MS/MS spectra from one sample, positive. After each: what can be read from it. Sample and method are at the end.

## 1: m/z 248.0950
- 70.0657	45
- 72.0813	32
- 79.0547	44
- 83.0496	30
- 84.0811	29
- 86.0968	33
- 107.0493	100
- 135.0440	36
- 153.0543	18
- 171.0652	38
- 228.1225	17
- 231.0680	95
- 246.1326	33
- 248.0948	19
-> The ion is best explained as C10H18NO4S+. Elutes at 76 s.
Assigned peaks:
  70.0657 = C4H8N+ loss of C6H10O4S
  72.0813 = C4H10N+ loss of C6H8O4S
  79.0547 = C6H7+ loss of C4H11NO4S
  83.0496 = C5H7O+ loss of C5H11NO3S
  84.0811 = C5H10N+ loss of C5H8O4S
  86.0968 = C5H12N+ loss of C5H6O4S
  107.0493 = C7H7O+ loss of C3H11NO3S
  135.0440 = C8H7O2+ loss of C2H11NO2S
  153.0543 = C8H9O3+ loss of C2H9NOS
  171.0652 = C8H11O4+ loss of C2H7NS
  231.0680 = C10H15O4S+ loss of NH3
  248.0948 = C10H18NO4S+ precursor

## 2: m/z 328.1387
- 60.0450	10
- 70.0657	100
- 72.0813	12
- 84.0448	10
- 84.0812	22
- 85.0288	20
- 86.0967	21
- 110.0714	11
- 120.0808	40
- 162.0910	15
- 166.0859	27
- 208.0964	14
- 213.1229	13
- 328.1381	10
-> Likely formula C15H21NO7 ([M+H]+, ion C15H22NO7+). (p = 0.93). Elutes at 76 s.
Ranked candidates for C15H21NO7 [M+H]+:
  O=CC(NC(Cc1ccccc1)C(=O)O)C(O)C(O)C(O)CO (22%)
  O=C(O)C(Cc1ccccc1)NC1OC(CO)C(O)C(O)C1O (in silico) (8%)
  none of these (70%)
Assigned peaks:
  60.0450 = C2H6NO+
  70.0657 = C4H8N+
  72.0813 = C4H10N+
  84.0448 = C4H6NO+
  84.0812 = C5H10N+
  85.0288 = C4H5O2+
  86.0967 = C5H12N+
  120.0808 = C8H10N+
  162.0910 = C10H12NO+ loss of C5H10O6
  166.0859 = C9H12NO2+ loss of C6H10O5
  208.0964 = C11H14NO3+ loss of C4H8O4
  328.1381 = C15H22NO7+ precursor

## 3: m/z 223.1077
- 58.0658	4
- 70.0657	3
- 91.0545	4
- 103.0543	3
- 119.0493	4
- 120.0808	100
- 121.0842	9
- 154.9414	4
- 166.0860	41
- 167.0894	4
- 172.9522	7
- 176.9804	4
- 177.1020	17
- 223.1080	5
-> Neutral formula C11H14N2O3 ([M+H]+); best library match Glycyl-L-phenylalanine, SMILES NCC(=O)NC(Cc1ccccc1)C(=O)O. (Organic acids and derivatives > Carboxylic acids and derivatives). Elutes at 79 s.
Assigned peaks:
  58.0658 = C3H8N+ loss of C8H7NO3
  70.0657 = C4H8N+ loss of C7H7NO3
  91.0545 = C7H7+ benzyl/tropylium
  103.0543 = C8H7+ loss of C3H8N2O3
  119.0493 = C8H7O+ loss of C3H8N2O2
  120.0808 = C8H10N+ phenylalanine immonium
  166.0860 = C9H12NO2+ loss of C2H3NO
  177.1020 = C10H13N2O+ loss of CH2O2
  223.1080 = C11H15N2O3+ precursor

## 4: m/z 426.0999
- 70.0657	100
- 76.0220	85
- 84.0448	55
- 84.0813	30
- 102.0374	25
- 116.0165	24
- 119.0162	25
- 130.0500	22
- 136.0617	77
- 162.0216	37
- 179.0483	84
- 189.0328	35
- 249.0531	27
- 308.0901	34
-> Likely formula C14H23N3O8S2 ([M+H]+, ion C14H24N3O8S2+). (p = 0.91). Elutes at 79 s.
Ranked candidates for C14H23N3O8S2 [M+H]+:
  CSC(CC(=O)O)SCC(NC(=O)CCC(N)C(=O)O)C(=O)NCC(=O)O (in silico) (22%)
  none of these (78%)
Assigned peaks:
  70.0657 = C4H8N+
  76.0220 = C2H6NS+
  84.0448 = C4H6NO+
  84.0813 = C5H10N+
  102.0374 = C4H8NS+
  116.0165 = C4H6NOS+
  119.0162 = C4H7O2S+
  130.0500 = C5H8NO3+
  162.0216 = C5H8NO3S+
  179.0483 = C5H11N2O3S+

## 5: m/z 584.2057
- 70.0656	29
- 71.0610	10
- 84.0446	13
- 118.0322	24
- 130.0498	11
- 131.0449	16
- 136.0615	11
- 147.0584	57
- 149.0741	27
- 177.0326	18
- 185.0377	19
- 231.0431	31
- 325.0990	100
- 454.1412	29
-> Likely formula C21H37N5O10S2 ([M+H]+, ion C21H38N5O10S2+). (p = 0.94). Elutes at 84 s.
Ranked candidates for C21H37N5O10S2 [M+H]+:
  CC(C)(CO)C(O)C(=O)NCCC(=O)NCCSSCC(NC(=O)CCC(N)C(=O)O)C(=O)NCC(=O)O (in silico) (23%)
  none of these (77%)
Assigned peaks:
  70.0656 = C4H8N+
  71.0610 = C3H7N2+
  84.0446 = C4H6NO+
  118.0322 = C4H8NOS+
  130.0498 = C5H8NO3+
  131.0449 = C4H7N2O3+
  147.0584 = C5H11N2OS+
  149.0741 = C5H13N2OS+
  177.0326 = C5H9N2O3S+
  185.0377 = C7H9N2O2S+

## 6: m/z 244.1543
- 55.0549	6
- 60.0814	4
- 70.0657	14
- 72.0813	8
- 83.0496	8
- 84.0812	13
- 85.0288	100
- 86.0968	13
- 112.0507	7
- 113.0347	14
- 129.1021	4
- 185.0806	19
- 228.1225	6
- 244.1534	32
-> Fragments are those of a acylcarnitine. Mass fits CAR 5:1, C12H21NO4, as [M+H]+. Elutes at 84 s.
Assigned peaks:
  55.0549 = C4H7+ loss of C8H15NO4
  60.0814 = C3H10N+ loss of C9H12O4
  70.0657 = C4H8N+ loss of C8H14O4
  72.0813 = C4H10N+ loss of C8H12O4
  83.0496 = C5H7O+ loss of C7H15NO3
  84.0812 = C5H10N+ loss of C7H12O4
  85.0288 = C4H5O2+ loss of C8H17NO2
  86.0968 = C5H12N+ loss of C7H10O4
  185.0806 = C9H13O4+ loss of C3H9N
  228.1225 = C11H18NO4+ loss of CH4
  244.1534 = C12H22NO4+ precursor

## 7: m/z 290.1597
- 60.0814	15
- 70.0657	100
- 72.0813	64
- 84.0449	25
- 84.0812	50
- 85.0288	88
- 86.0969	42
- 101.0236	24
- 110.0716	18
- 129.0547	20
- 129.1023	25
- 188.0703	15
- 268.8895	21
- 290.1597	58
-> Lipid: CAR 6:1;O2 (C13H23NO6, [M+H]+). Elutes at 98 s.
Assigned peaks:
  60.0814 = C3H10N+
  70.0657 = C4H8N+
  72.0813 = C4H10N+
  84.0449 = C4H6NO+
  84.0812 = C5H10N+
  85.0288 = C4H5O2+
  86.0969 = C5H12N+
  101.0236 = C4H5O3+ loss of C9H19NO3
  129.0547 = C6H9O3+ loss of C7H15NO3
  188.0703 = C11H10NO2+ loss of C2H14O4
  290.1597 = C13H24NO6+ precursor

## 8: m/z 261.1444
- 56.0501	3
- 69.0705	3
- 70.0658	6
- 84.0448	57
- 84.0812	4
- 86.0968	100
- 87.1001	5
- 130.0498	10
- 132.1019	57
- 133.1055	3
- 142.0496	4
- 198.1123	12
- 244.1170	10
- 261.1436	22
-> Putatively gamma-Glutamylleucine (C11H20N2O5, [M+H]+): CC(C)CC(NC(=O)CCC(N)C(=O)O)C(=O)O Regioisomers cannot be ruled out by MS2. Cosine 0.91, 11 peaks. Elutes at 100 s.
Assigned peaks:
  56.0501 = C3H6N+
  84.0448 = C4H6NO+ loss of C7H15NO4
  86.0968 = C5H12N+ loss of C6H9NO5
  130.0498 = C5H8NO3+ loss of C6H13NO2
  132.1019 = C6H14NO2+ loss of C5H7NO3
  142.0496 = C6H8NO3+ loss of C5H13NO2
  198.1123 = C10H16NO3+ loss of CH5NO2
  244.1170 = C11H18NO5+ loss of NH3
  261.1436 = C11H21N2O5+ precursor

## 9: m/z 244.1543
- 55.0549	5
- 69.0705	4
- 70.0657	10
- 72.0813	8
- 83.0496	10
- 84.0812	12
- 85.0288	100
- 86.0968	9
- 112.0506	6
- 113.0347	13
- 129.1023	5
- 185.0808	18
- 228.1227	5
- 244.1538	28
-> Level 3: CAR 5:1 | C12H21NO4 | [M+H]+. Double-bond position and branching are not determined. Elutes at 107 s.
Assigned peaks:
  55.0549 = C4H7+ loss of C8H15NO4
  69.0705 = C5H9+ loss of C7H13NO4
  70.0657 = C4H8N+ loss of C8H14O4
  72.0813 = C4H10N+ loss of C8H12O4
  83.0496 = C5H7O+ loss of C7H15NO3
  84.0812 = C5H10N+ loss of C7H12O4
  85.0288 = C4H5O2+ loss of C8H17NO2
  86.0968 = C5H12N+ loss of C7H10O4
  185.0808 = C9H13O4+ loss of C3H9N
  228.1227 = C11H18NO4+ loss of CH4
  244.1538 = C12H22NO4+ precursor

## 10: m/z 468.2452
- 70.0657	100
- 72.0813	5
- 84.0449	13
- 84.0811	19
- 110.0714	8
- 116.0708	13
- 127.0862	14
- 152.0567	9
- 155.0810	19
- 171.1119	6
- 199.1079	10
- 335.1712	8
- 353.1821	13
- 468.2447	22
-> Likely formula C21H33N5O7 ([M+H]+, ion C21H34N5O7+). (p = 0.96). Elutes at 112 s.
Ranked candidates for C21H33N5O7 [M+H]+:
  CC(O)C(NC(=O)C1CCCN1C(=O)CNC(=O)C1CCCN1)C(=O)N1CCCC1C(=O)O (in silico) (19%)
  none of these (81%)
Assigned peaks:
  70.0657 = C4H8N+
  72.0813 = C4H10N+
  84.0449 = C4H6NO+
  84.0811 = C5H10N+
  110.0714 = C5H8N3+
  116.0708 = C5H10NO2+
  127.0862 = C6H11N2O+
  152.0567 = C5H6N5O+
  155.0810 = C7H11N2O2+
  199.1079 = C9H15N2O3+
  335.1712 = C16H23N4O4+ loss of C5H11NO3
  353.1821 = C16H25N4O5+ loss of C5H9NO2
  468.2447 = C21H34N5O7+ precursor

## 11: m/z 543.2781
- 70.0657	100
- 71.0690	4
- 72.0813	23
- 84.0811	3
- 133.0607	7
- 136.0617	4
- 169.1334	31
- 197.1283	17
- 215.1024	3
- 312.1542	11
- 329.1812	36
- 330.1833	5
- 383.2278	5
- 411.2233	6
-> Likely formula C23H38N6O9 ([M+H]+, ion C23H39N6O9+). Class: Polypeptides. (p = 0.99). Elutes at 113 s.
Ranked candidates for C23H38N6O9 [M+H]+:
  CC(C)C(N)C(=O)NC(CC(=O)O)C(=O)N1CCCC1C(=O)NC(C(=O)NC(CC(N)=O)C(=O)O)C(C)C (in silico) (20%)
  none of these (80%)
Assigned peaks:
  70.0657 = C4H8N+
  72.0813 = C4H10N+
  133.0607 = C4H9N2O3+
  169.1334 = C9H17N2O+
  197.1283 = C10H17N2O2+
  411.2233 = C19H31N4O6+ loss of C4H8N2O3

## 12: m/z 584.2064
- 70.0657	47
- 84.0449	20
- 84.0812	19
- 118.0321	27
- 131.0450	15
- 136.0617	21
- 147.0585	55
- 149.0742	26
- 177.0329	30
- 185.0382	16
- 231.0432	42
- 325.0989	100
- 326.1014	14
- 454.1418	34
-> Likely formula C21H37N5O10S2 ([M+H]+, ion C21H38N5O10S2+). (p = 0.94). Elutes at 116 s.
Ranked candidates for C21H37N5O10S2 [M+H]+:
  CC(C)(CO)C(O)C(=O)NCCC(=O)NCCSSCC(NC(=O)CCC(N)C(=O)O)C(=O)NCC(=O)O (in silico) (23%)
  none of these (77%)
Assigned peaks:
  70.0657 = C4H8N+
  84.0449 = C4H6NO+
  84.0812 = C5H10N+
  118.0321 = C4H8NOS+
  131.0450 = C4H7N2O3+
  136.0617 = C5H6N5+
  147.0585 = C5H11N2OS+
  149.0742 = C5H13N2OS+

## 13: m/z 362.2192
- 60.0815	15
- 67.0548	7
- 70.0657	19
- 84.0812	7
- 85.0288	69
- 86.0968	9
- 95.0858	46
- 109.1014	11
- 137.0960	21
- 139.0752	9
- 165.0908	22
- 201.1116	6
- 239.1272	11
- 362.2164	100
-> [M+H]+ of CAR 10:1;O3, C17H31NO7. (p = 0.97). Elutes at 131 s.
Assigned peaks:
  60.0815 = C3H10N+
  67.0548 = C5H7+
  70.0657 = C4H8N+
  84.0812 = C5H10N+
  85.0288 = C4H5O2+
  86.0968 = C5H12N+
  95.0858 = C7H11+
  109.1014 = C8H13+
  137.0960 = C9H13O+
  139.0752 = C8H11O2+
  165.0908 = C10H13O2+ loss of C7H19NO5
  201.1116 = C10H17O4+ loss of C7H15NO3
  362.2164 = C17H32NO7+ precursor

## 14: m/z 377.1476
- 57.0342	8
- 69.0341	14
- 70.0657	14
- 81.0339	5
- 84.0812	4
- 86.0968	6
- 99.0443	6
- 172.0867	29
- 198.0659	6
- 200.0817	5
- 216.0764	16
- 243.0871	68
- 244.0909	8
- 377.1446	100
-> Neutral formula C17H20N4O6 ([M+H]+); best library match Riboflavin, SMILES Cc1cc2nc3c(O)nc(=O)nc-3n(CC(O)C(O)C(O)CO)c2cc1C. Belongs to Pteridines and derivatives. Elutes at 132 s.
Assigned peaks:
  57.0342 = C3H5O+
  69.0341 = C4H5O+
  81.0339 = C5H5O+
  99.0443 = C5H7O2+
  172.0867 = C10H10N3+
  198.0659 = C11H8N3O+ loss of C6H13NO5
  200.0817 = C11H10N3O+ loss of C6H11NO5
  216.0764 = C11H10N3O2+ loss of C6H11NO4
  377.1446 = C17H21N4O6+ precursor

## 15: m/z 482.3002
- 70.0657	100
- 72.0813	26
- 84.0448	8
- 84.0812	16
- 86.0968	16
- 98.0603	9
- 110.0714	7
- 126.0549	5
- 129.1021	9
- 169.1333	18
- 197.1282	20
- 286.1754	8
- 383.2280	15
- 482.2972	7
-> Likely formula C23H39N5O6 ([M+H]+, ion C23H40N5O6+). Class: Polypeptides. (p = 0.91). Elutes at 133 s.
Ranked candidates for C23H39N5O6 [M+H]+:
  CC(NC(=O)C(NC(=O)C1CCCN1C(=O)C1CCCN1C(=O)C(N)C(C)C)C(C)C)C(=O)O (in silico) (17%)
  none of these (83%)
Assigned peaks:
  70.0657 = C4H8N+
  72.0813 = C4H10N+
  84.0448 = C4H6NO+
  84.0812 = C5H10N+
  86.0968 = C5H12N+
  98.0603 = C5H8NO+
  110.0714 = C5H8N3+
  126.0549 = C6H8NO2+
  129.1021 = C6H13N2O+
  169.1333 = C9H17N2O+
  197.1282 = C10H17N2O2+
  286.1754 = C13H24N3O4+ loss of C10H16N2O2
  383.2280 = C18H31N4O5+ loss of C5H9NO
  482.2972 = C23H40N5O6+ precursor

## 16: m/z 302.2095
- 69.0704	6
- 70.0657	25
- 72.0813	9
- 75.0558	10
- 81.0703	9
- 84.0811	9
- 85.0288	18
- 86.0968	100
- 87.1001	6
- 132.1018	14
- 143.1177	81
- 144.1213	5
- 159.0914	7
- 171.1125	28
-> Likely formula C14H27N3O4 ([M+H]+, ion C14H28N3O4+). (p = 0.95). Elutes at 138 s.
Ranked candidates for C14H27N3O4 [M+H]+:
  Gly-Ile-Ile, CCC(C)C(NC(=O)C(NC(=O)CN)C(C)CC)C(=O)O (17%)
  Gly-Leu-Ile, CCC(C)C(NC(=O)C(CC(C)C)NC(=O)CN)C(=O)O (5%)
  Gly-Ile-Leu, CCC(C)C(NC(=O)CN)C(=O)NC(CC(C)C)C(=O)O (4%)
  none of these (74%)
Assigned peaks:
  69.0704 = C5H9+
  70.0657 = C4H8N+
  72.0813 = C4H10N+
  75.0558 = C2H7N2O+
  81.0703 = C6H9+
  84.0811 = C5H10N+
  85.0288 = C4H5O2+
  86.0968 = C5H12N+
  132.1018 = C6H14NO2+ loss of C8H14N2O2
  143.1177 = C7H15N2O+ loss of C7H13NO3
  159.0914 = C10H11N2+ loss of C4H17NO4
  171.1125 = C8H15N2O2+ loss of C6H13NO2

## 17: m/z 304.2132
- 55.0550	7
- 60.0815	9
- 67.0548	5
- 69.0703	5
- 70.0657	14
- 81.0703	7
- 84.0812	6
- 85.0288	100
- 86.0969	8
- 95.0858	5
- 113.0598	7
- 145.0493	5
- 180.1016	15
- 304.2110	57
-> CAR 8:0;O, C15H29NO5, [M+H]+; acylcarnitine by its class-specific fragments. Elutes at 142 s.
Assigned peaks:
  55.0550 = C4H7+
  60.0815 = C3H10N+
  67.0548 = C5H7+
  69.0703 = C5H9+
  70.0657 = C4H8N+
  81.0703 = C6H9+
  84.0812 = C5H10N+
  85.0288 = C4H5O2+
  86.0969 = C5H12N+
  95.0858 = C7H11+
  113.0598 = C6H9O2+ loss of C9H21NO3
  145.0493 = C6H9O4+ loss of C9H21NO
  304.2110 = C15H30NO5+ precursor

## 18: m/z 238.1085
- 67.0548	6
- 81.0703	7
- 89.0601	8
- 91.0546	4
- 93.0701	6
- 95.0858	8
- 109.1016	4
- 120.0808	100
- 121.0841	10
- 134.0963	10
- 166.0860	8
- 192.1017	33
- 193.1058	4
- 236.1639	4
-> Likely formula C12H15NO4 ([M+H]+, ion C12H16NO4+). Class: Carboxylic acids and derivatives. (p = 0.92). Elutes at 143 s.
Ranked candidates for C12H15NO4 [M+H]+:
  N-lactoyl-phenylalanine, CC(O)C(=O)NC(Cc1ccccc1)C(=O)O (21%)
  none of these (79%)
Assigned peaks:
  67.0548 = C5H7+ loss of C7H9NO4
  81.0703 = C6H9+ loss of C6H7NO4
  89.0601 = C4H9O2+ loss of C8H7NO2
  91.0546 = C7H7+ loss of C5H9NO4
  93.0701 = C7H9+ loss of C5H7NO4
  95.0858 = C7H11+ loss of C5H5NO4
  109.1016 = C8H13+ loss of C4H3NO4
  120.0808 = C8H10N+ loss of C4H6O4
  134.0963 = C9H12N+ loss of C3H4O4
  166.0860 = C9H12NO2+ loss of C3H4O2
  192.1017 = C11H14NO2+ loss of CH2O2

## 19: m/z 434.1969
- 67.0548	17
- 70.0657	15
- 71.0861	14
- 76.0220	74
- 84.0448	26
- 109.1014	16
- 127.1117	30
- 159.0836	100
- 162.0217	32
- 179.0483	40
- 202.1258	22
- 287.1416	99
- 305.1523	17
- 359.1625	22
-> Likely formula C18H31N3O7S ([M+H]+, ion C18H32N3O7S+). (p = 0.97). Elutes at 143 s.
Ranked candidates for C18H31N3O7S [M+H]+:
  CCCCCC(=O)CCSCC(NC(=O)CCC(N)C(=O)O)C(=O)NCC(=O)O (in silico) (21%)
  none of these (79%)
Assigned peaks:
  67.0548 = C5H7+
  70.0657 = C4H8N+
  71.0861 = C5H11+
  76.0220 = C2H6NS+
  84.0448 = C4H6NO+
  109.1014 = C8H13+
  127.1117 = C8H15O+
  159.0836 = C8H15OS+
  162.0217 = C5H8NO3S+
  179.0483 = C5H11N2O3S+
  202.1258 = C10H20NOS+
  287.1416 = C13H23N2O3S+ loss of C5H9NO4
  305.1523 = C13H25N2O4S+ loss of C5H7NO3
  359.1625 = C16H27N2O5S+ loss of C2H5NO2

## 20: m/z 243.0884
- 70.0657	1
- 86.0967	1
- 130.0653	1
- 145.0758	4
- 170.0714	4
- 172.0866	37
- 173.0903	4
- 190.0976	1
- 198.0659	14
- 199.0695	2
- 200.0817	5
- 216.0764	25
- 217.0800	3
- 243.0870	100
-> Putatively lumichrome (C12H10N4O2, [M+H]+): c1(=O)[nH]c(=O)[nH]c2nc3cc(C)c(C)cc3nc12. Elutes at 144 s.
Assigned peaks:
  130.0653 = C9H8N+ loss of C3H3N3O2
  145.0758 = C9H9N2+ loss of C3H2N2O2
  170.0714 = C10H8N3+ loss of C2H3NO2
  172.0866 = C10H10N3+ loss of C2HNO2
  198.0659 = C11H8N3O+ loss of CH3NO
  200.0817 = C11H10N3O+ loss of HNCO
  216.0764 = C11H10N3O2+ loss of HCN
  243.0870 = C12H11N4O2+ precursor

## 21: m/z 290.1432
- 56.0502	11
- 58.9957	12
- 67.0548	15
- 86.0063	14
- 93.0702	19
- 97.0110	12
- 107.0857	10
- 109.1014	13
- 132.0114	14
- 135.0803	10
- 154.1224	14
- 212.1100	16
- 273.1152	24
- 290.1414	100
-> Likely formula C13H23NO4S ([M+H]+, ion C13H24NO4S+). Class: Carboxylic acids and derivatives. (p = 0.99). Elutes at 145 s.
Ranked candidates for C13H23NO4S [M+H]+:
  COC(=O)CCCCCCCC1NC(C(=O)O)CS1 (in silico) (19%)
  none of these (81%)
Assigned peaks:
  56.0502 = C3H6N+
  58.9957 = C2H3S+
  67.0548 = C5H7+
  86.0063 = C3H4NS+
  93.0702 = C7H9+ loss of C6H15NO4S
  97.0110 = C5H5S+ loss of C8H19NO4
  107.0857 = C8H11+ loss of C5H13NO4S
  109.1014 = C8H13+ loss of C5H11NO4S
  132.0114 = C4H6NO2S+ loss of C9H18O2
  135.0803 = C9H11O+ loss of C4H13NO3S
  154.1224 = C9H16NO+ loss of C4H8O3S
  212.1100 = C11H18NOS+ loss of C2H6O3
  273.1152 = C13H21O4S+ loss of NH3
  290.1414 = C13H24NO4S+ precursor

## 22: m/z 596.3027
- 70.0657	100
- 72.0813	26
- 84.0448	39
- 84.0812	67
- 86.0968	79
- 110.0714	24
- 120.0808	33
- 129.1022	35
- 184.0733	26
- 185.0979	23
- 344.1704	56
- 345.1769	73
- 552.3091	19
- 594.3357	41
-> Likely formula C13H23NO4S ([2M+NH4]+, ion C26H50N3O8S2+). Class: Carboxylic acids and derivatives. Another ion of the same compound would help confirm this. (p = 0.92). Elutes at 147 s.
Assigned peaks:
  70.0657 = C4H8N+
  72.0813 = C4H10N+
  84.0448 = C4H6NO+
  84.0812 = C5H10N+
  86.0968 = C5H12N+
  110.0714 = C5H8N3+
  120.0808 = C8H10N+
  129.1022 = C6H13N2O+
  184.0733 = C9H12O4+•
  345.1769 = C16H27NO7+•

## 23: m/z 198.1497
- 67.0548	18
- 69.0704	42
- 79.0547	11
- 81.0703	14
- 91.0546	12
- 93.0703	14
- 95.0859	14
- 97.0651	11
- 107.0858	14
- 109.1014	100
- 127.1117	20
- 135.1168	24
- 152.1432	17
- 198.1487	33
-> The ion is C11H20NO2+. (p = 0.96). Elutes at 148 s.
Assigned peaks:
  67.0548 = C5H7+ loss of C6H13NO2
  69.0704 = C5H9+ loss of C6H11NO2
  79.0547 = C6H7+ loss of C5H13NO2
  81.0703 = C6H9+ loss of C5H11NO2
  91.0546 = C7H7+ loss of C4H13NO2
  93.0703 = C7H9+ loss of C4H11NO2
  95.0859 = C7H11+ loss of C4H9NO2
  97.0651 = C6H9O+ loss of C5H11NO
  107.0858 = C8H11+ loss of C3H9NO2
  109.1014 = C8H13+ loss of C3H7NO2
  127.1117 = C8H15O+ loss of C3H5NO
  135.1168 = C10H15+ loss of CH5NO2
  152.1432 = C10H18N+ loss of CH2O2
  198.1487 = C11H20NO2+ precursor

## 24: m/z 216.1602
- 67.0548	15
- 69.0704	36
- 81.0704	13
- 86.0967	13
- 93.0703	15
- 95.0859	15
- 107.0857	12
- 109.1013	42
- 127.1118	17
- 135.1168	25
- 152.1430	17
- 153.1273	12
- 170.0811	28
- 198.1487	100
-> The ion is C11H22NO3+. (p = 0.92). Elutes at 148 s.
Assigned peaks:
  67.0548 = C5H7+ loss of C6H15NO3
  69.0704 = C5H9+ loss of C6H13NO3
  81.0704 = C6H9+ loss of C5H13NO3
  86.0967 = C5H12N+ loss of C6H10O3
  93.0703 = C7H9+ loss of C4H13NO3
  95.0859 = C7H11+ loss of C4H11NO3
  107.0857 = C8H11+ loss of C3H11NO3
  109.1013 = C8H13+ loss of C3H9NO3
  127.1118 = C8H15O+ loss of C3H7NO2
  135.1168 = C10H15+ loss of CH7NO3
  152.1430 = C10H18N+ loss of CH2O2 + H2O
  153.1273 = C10H17O+ loss of CH5NO2
  198.1487 = C11H20NO2+ loss of H2O

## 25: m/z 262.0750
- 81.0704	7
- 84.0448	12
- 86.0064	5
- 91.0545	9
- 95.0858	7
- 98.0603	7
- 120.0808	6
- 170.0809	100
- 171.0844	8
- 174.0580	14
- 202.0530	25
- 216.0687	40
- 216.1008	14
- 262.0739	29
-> The ion is C10H16NO5S+. Class: Carboxylic acids and derivatives. (p = 0.97). Elutes at 148 s.
Ranked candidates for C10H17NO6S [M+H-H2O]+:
  O=C(O)CCCC(NC(CCS)C(=O)O)C(=O)O (6%)
  CSCCC(NC(CCC(=O)O)C(=O)O)C(=O)O (4%)
  none of these (90%)
Assigned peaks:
  81.0704 = C6H9+ loss of C4H7NO5S
  84.0448 = C4H6NO+ loss of C6H10O4S
  86.0064 = C3H4NS+ loss of C7H12O5
  91.0545 = C7H7+ loss of C3H9NO5S
  95.0858 = C7H11+ loss of C3H5NO5S
  98.0603 = C5H8NO+ loss of C5H8O4S
  120.0808 = C8H10N+ loss of C2H6O5S
  170.0809 = C8H12NO3+ loss of C2H4O2S
  174.0580 = C7H12NO2S+ loss of C3H4O3
  202.0530 = C8H12NO3S+ loss of C2H4O2
  216.0687 = C9H14NO3S+ loss of CH2O2
  262.0739 = C10H16NO5S+ precursor

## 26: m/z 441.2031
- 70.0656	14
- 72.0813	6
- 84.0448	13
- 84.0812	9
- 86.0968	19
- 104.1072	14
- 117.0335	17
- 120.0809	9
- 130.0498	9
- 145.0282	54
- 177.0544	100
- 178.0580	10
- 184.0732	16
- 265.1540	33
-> [M+H]+ of C24H28N2O6: Diferuloyl putrescine, COc1cc(C=CC(=O)NCCCCNC(=O)C=Cc2ccc(O)c(OC)c2)ccc1O. (p = 0.90). Elutes at 149 s.
Ranked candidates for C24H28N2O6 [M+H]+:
  Diferuloyl putrescine, COc1cc(C=CC(=O)NCCCCNC(=O)C=Cc2ccc(O)c(OC)c2)ccc1O (90%)
  none of these (10%)
Assigned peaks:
  70.0656 = C4H8N+
  72.0813 = C4H10N+
  84.0448 = C4H6NO+
  84.0812 = C5H10N+
  86.0968 = C5H12N+
  104.1072 = C5H14NO+
  117.0335 = C8H5O+
  120.0809 = C8H10N+
  130.0498 = C5H8NO3+
  145.0282 = C9H5O2+
  177.0544 = C10H9O3+ feruloyl acylium
  184.0732 = C9H12O4+•
  265.1540 = C14H21N2O3+ loss of C10H8O3

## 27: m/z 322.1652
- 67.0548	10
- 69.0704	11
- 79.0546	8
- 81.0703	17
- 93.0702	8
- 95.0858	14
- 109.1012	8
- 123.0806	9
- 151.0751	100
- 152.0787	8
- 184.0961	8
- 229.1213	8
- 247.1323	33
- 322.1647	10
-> The ion is C17H24NO5+. Class: Carboxylic acids and derivatives. (p = 1.00). Elutes at 150 s.
Assigned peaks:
  67.0548 = C5H7+
  69.0704 = C5H9+
  79.0546 = C6H7+
  81.0703 = C6H9+
  93.0702 = C7H9+
  95.0858 = C7H11+
  109.1012 = C8H13+
  123.0806 = C8H11O+ loss of C9H13NO4
  151.0751 = C9H11O2+ loss of C8H13NO3
  184.0961 = C9H14NO3+ loss of C8H10O2
  229.1213 = C15H17O2+ loss of C2H7NO3
  247.1323 = C15H19O3+ loss of C2H5NO2
  322.1647 = C17H24NO5+ precursor

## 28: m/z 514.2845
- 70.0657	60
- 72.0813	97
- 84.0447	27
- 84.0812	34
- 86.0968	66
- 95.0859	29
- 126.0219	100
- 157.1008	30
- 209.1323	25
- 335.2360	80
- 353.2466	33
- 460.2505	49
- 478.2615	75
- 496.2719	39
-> The ion is C26H44NO7S+. Class: Steroids and steroid derivatives. (p = 0.91). Elutes at 150 s.
Ranked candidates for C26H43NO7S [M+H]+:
  7-oxo-taurodeoxycholate, CC(CCC(=O)NCCS(=O)(=O)O)C1CCC2C3C(=O)CC4CC(O)CCC4(C)C3CC(O)C12C (10%)
  CC(CCC(=O)NCCS(=O)(=O)O)C1CCC2C3C(=O)C(O)C4CC(O)CCC4(C)C3CCC12C (in silico) (4%)
  none of these (86%)
Assigned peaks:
  70.0657 = C4H8N+
  72.0813 = C4H10N+
  84.0447 = C4H6NO+
  84.0812 = C5H10N+
  86.0968 = C5H12N+
  95.0859 = C7H11+
  126.0219 = C2H8NO3S+
  157.1008 = C12H13+
  209.1323 = C16H17+
  335.2360 = C24H31O+ loss of C2H13NO6S
  353.2466 = C24H33O2+ loss of C2H11NO5S
  460.2505 = C26H38NO4S+ loss of 3 H2O
  478.2615 = C26H40NO5S+ loss of 2 H2O
  496.2719 = C26H42NO6S+ loss of H2O

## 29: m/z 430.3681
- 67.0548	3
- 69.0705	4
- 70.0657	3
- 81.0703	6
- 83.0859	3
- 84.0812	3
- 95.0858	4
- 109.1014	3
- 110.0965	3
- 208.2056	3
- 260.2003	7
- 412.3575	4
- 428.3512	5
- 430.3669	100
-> Formula only (level 4): C28H47NO2, [M+H]+. Elutes at 151 s.
Assigned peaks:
  67.0548 = C5H7+
  69.0705 = C5H9+
  70.0657 = C4H8N+
  81.0703 = C6H9+
  83.0859 = C6H11+
  84.0812 = C5H10N+
  95.0858 = C7H11+
  109.1014 = C8H13+
  110.0965 = C7H12N+
  208.2056 = C14H26N+
  260.2003 = C17H26NO+ loss of C11H22O
  412.3575 = C28H46NO+ loss of H2O
  430.3669 = C28H48NO2+ precursor

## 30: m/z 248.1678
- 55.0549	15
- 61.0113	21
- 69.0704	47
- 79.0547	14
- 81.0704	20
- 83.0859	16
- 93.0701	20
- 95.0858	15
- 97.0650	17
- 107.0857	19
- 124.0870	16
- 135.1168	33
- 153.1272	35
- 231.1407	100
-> The ion is C12H26NO2S+. (p = 0.98). Elutes at 152 s.
Assigned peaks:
  55.0549 = C4H7+ loss of C8H19NO2S
  61.0113 = C2H5S+ loss of C10H21NO2
  69.0704 = C5H9+ loss of C7H17NO2S
  79.0547 = C6H7+ loss of C6H19NO2S
  81.0704 = C6H9+ loss of C6H17NO2S
  83.0859 = C6H11+ loss of C6H15NO2S
  93.0701 = C7H9+ loss of C5H17NO2S
  95.0858 = C7H11+ loss of C5H15NO2S
  97.0650 = C6H9O+ loss of C6H17NOS
  107.0857 = C8H11+ loss of C4H15NO2S
  135.1168 = C10H15+ loss of C2H11NO2S
  153.1272 = C10H17O+ loss of C2H9NOS
  231.1407 = C12H23O2S+ loss of NH3

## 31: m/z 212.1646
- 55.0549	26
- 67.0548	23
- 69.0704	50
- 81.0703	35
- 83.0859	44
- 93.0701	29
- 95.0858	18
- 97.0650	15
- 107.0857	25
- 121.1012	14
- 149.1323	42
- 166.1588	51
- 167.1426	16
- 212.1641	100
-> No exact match. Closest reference: Dodecanedioic acid, O=C(O)CCCCCCCCCCC(=O)O ([M+H-H2O]+ 213.1485), shifted by -0.9840 (+HN -O). That gives C12H22NO2+. Suggests O replaced by NH (such as acid to amide). Treat the relationship as a lead only. Elutes at 152 s.
Assigned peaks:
  55.0549 = C4H7+ loss of C8H15NO2
  67.0548 = C5H7+ loss of C7H15NO2
  69.0704 = C5H9+ loss of C7H13NO2
  81.0703 = C6H9+ loss of C6H13NO2
  83.0859 = C6H11+ loss of C6H11NO2
  93.0701 = C7H9+ loss of C5H13NO2
  95.0858 = C7H11+ loss of C5H11NO2
  97.0650 = C6H9O+ loss of C6H13NO
  107.0857 = C8H11+ loss of C4H11NO2
  121.1012 = C9H13+ loss of C3H9NO2
  149.1323 = C11H17+ loss of CH5NO2
  166.1588 = C11H20N+ loss of CH2O2
  167.1426 = C11H19O+ loss of CH3NO
  212.1641 = C12H22NO2+ precursor

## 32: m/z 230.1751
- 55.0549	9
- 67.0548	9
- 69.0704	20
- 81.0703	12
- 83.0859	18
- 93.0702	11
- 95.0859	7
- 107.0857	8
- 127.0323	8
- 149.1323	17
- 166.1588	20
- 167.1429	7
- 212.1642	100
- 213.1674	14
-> Likely formula C12H23NO3 ([M+H]+, ion C12H24NO3+). Class: Fatty Acyls. (p = 0.94). Elutes at 152 s.
Ranked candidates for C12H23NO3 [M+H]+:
  12-amino-12-oxododecanoic acid, NC(=O)CCCCCCCCCCC(=O)O (in silico) (21%)
  none of these (79%)
Assigned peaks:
  55.0549 = C4H7+ loss of C8H17NO3
  67.0548 = C5H7+ loss of C7H17NO3
  69.0704 = C5H9+ loss of C7H15NO3
  81.0703 = C6H9+ loss of C6H15NO3
  83.0859 = C6H11+ loss of C6H13NO3
  93.0702 = C7H9+ loss of C5H15NO3
  95.0859 = C7H11+ loss of C5H13NO3
  107.0857 = C8H11+ loss of C4H13NO3
  149.1323 = C11H17+ loss of CH7NO3
  166.1588 = C11H20N+ loss of CH2O2 + H2O
  167.1429 = C11H19O+ loss of CH5NO2
  212.1642 = C12H22NO2+ loss of H2O

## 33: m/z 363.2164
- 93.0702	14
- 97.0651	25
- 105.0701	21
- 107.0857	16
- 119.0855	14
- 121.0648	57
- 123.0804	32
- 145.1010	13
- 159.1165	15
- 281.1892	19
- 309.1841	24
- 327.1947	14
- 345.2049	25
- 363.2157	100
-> Likely formula C21H30O5 ([M+H]+, ion C21H31O5+). Class: Steroids and steroid derivatives. (p = 0.99). Elutes at 153 s.
Ranked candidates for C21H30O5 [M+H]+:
  Hydrocortisone, CC12CCC(=O)C=C1CCC1C2C(O)CC2(C)C1CCC2(O)C(=O)CO (13%)
  6-Hydroxycorticosterone, CC12CCC(=O)C=C1C(O)CC1C2C(O)CC2(C)C(C(=O)CO)CCC12 (7%)
  CC12CCC(=O)C=C1CCC1C2C(O)CC2(C=O)C(C(O)CO)CCC12 (6%)
  CC12CCC(=O)C=C1CCC1C2C(O)CC2(C)C(C(=O)C(O)O)CCC12 (5%)
  none of these (69%)
Assigned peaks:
  93.0702 = C7H9+
  97.0651 = C6H9O+
  105.0701 = C8H9+
  107.0857 = C8H11+
  119.0855 = C9H11+
  121.0648 = C8H9O+
  123.0804 = C8H11O+
  145.1010 = C11H13+
  159.1165 = C12H15+
  281.1892 = C20H25O+ loss of CH6O4
  309.1841 = C21H25O2+ loss of 3 H2O
  327.1947 = C21H27O3+ loss of 2 H2O
  345.2049 = C21H29O4+ loss of H2O
  363.2157 = C21H31O5+ precursor

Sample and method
Species: Mus musculus
MS platform: Q Exactive Plus
Treatment: infected, vehicle (water)
Time: 17 days after infection
Method: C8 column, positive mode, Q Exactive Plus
Health: acute Chagas disease
Strain: C3H/HeJ
Material: liver
Title: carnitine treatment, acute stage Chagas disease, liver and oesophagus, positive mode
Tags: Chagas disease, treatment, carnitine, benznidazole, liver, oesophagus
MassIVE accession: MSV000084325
